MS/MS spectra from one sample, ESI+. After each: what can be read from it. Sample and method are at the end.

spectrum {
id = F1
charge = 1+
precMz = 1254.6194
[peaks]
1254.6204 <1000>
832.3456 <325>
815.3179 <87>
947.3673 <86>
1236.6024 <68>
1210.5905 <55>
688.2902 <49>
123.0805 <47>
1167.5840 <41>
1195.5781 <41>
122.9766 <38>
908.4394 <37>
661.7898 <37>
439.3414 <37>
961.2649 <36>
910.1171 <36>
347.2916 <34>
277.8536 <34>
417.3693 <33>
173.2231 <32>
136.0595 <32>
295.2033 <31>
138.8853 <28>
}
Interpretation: No annotation. Observed at 7.0 min.

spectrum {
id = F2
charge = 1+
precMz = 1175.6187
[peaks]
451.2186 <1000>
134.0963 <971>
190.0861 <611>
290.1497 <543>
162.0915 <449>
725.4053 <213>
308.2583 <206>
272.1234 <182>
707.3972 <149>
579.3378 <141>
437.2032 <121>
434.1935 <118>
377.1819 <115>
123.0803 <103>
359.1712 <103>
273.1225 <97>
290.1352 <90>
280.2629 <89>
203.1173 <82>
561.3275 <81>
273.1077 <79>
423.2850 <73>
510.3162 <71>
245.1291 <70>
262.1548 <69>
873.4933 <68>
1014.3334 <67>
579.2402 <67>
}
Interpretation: No confident match or formula. Observed at 7.1 min.

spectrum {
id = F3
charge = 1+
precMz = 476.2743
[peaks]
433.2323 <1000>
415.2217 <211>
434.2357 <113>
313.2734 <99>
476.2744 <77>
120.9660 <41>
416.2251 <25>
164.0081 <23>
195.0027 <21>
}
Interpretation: Lipid LPE 16:0 (C21H44NO7P, [M+Na]+), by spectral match. Observed at 7.2 min.

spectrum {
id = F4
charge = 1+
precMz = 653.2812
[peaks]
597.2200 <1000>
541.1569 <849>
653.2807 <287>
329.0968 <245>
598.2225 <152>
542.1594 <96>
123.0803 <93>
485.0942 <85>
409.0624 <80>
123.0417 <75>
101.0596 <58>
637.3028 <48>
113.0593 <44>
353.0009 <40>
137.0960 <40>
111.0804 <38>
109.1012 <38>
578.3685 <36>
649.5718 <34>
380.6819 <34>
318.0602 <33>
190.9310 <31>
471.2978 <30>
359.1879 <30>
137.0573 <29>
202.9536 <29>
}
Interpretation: Not annotated. Observed at 8.5 min.

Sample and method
Organism or sample type: Streptomyces sp.
Acquired on: Q Exactive
This injection: method: C18 reversed phase, positive mode DDA, Q Exactive; extract: methanol; medium: ISP-2 agar; time: 14 days; material: culture extract
Dataset: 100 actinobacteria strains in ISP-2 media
